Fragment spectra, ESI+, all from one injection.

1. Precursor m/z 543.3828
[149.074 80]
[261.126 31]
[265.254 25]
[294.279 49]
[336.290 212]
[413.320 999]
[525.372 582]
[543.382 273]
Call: Ion C29H55N2O5S+, likely [M+H]+ of C29H54N2O5S; structure open. Class: Fatty Acyls. Retention 195 s.
Possible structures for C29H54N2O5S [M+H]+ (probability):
  CCCCCCCCC=CCCCCCCCC(=O)SCCNC(=O)CCNC(=O)C(O)C(C)(C)CO (in silico): 17%
  none of these: 83%
Peaks:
  543.382 precursor
  525.372 C29H53N2O4S+ (loss of H2O)
  413.320 C23H45N2O2S+
  336.290 C21H38NO2+
  294.279 C19H36NO+
  149.074 C5H13N2OS+

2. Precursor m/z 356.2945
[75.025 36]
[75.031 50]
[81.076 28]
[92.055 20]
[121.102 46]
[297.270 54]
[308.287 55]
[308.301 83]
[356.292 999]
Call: Unassigned. Retention 204 s.

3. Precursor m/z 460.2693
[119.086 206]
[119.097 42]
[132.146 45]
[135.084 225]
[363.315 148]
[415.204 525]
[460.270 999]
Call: No annotation. Retention 213 s.

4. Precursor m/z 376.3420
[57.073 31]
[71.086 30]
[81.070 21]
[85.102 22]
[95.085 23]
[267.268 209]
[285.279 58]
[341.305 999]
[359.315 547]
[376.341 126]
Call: Ion C21H46NO4+, likely [M+NH4]+ of C21H42O4; structure open. Class: Glycerolipids. Retention 220 s.
Peaks:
  376.341 precursor
  359.315 C21H43O4+ (loss of NH3)
  341.305 C21H41O3+ (loss of H2O + NH3)
  285.279 C18H37O2+ (loss of C3H9NO2)
  267.268 C18H35O+

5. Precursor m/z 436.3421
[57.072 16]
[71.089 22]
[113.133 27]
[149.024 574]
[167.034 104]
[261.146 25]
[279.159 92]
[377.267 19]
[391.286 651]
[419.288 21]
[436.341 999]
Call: Ion C26H46NO4+, likely [M+NH4]+ of C26H42O4; structure open. Class: Benzene and substituted derivatives. Retention 223 s.
Peaks:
  436.341 precursor
  391.286 C24H39O4+ (loss of C2H7N)
  279.159 C16H23O4+
  167.034 C8H7O4+
  149.024 C8H5O3+
  113.133 C8H17+

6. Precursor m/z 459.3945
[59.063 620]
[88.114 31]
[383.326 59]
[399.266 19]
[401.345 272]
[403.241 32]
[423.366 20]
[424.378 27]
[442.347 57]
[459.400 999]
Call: Unassigned. Retention 223 s.

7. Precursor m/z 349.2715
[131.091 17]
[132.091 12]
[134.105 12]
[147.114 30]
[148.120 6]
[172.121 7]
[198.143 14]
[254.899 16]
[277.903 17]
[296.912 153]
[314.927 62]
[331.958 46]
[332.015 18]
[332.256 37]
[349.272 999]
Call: No annotation. Retention 224 s.

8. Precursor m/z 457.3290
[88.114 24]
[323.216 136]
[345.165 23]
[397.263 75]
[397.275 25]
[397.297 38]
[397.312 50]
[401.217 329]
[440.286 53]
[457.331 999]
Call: No annotation. Retention 225 s.

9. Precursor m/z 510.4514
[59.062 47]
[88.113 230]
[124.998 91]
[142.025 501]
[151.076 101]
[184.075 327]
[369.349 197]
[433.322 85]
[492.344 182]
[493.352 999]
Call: No annotation. Retention 242 s.

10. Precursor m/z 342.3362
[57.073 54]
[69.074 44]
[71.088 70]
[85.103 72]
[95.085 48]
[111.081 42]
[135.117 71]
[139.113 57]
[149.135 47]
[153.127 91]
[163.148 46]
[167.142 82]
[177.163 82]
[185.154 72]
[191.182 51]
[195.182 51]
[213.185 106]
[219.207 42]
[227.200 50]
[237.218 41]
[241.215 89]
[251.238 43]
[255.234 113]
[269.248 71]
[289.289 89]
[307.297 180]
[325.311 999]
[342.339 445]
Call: The ion is C21H44NO2+. Retention 243 s.
Possible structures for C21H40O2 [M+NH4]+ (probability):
  10-[(1R,2S)-2-octylcyclopropyl]decanoic acid, CCCCCCCCC1CC1CCCCCCCCCC(=O)O: 10%
  none of these: 90%
Peaks:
  342.339 precursor
  325.311 C21H41O2+ (loss of NH3)
  289.289 C21H37+ (loss of 2 H2O + NH3)
  269.248 C17H33O2+ (loss of C4H11N)
  255.234 C16H31O2+ (loss of C5H13N)
  227.200 C14H27O2+
  213.185 C13H25O2+
  185.154 C11H21O2+
  177.163 C13H21+
  163.148 C12H19+
  153.127 C10H17O+
  139.113 C9H15O+
  135.117 C10H15+
  111.081 C7H11O+
  95.085 C7H11+

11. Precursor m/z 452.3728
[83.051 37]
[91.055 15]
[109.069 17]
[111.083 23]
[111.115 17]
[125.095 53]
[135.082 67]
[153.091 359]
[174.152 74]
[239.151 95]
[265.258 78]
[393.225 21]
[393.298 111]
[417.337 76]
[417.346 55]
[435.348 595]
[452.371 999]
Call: The ion is C27H50NO4+. Retention 244 s.
Peaks:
  452.371 precursor
  435.348 C27H47O4+ (loss of NH3)
  417.337 C27H45O3+ (loss of H2O + NH3)
  239.151 C13H21NO3+•
  153.091 C9H13O2+

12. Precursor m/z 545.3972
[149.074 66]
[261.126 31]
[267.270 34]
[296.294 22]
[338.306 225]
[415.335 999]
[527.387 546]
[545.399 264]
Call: Ion C29H57N2O5S+, likely [M+H]+ of C29H56N2O5S; structure open. Class: Fatty Acyls. Retention 244 s.
Possible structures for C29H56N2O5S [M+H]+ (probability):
  CCCCCCCCCCCCCCCCCC(=O)SCCNC(=O)CCNC(=O)C(O)C(C)(C)CO (in silico): 17%
  none of these: 83%
Peaks:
  545.399 precursor
  527.387 C29H55N2O4S+ (loss of H2O)
  338.306 C21H40NO2+
  149.074 C5H13N2OS+

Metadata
Method: positive mode
Run type: pooled QC
Data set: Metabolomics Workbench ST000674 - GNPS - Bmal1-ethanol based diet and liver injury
Tags: Metabolomics Workbench, ST000674, MS analysis
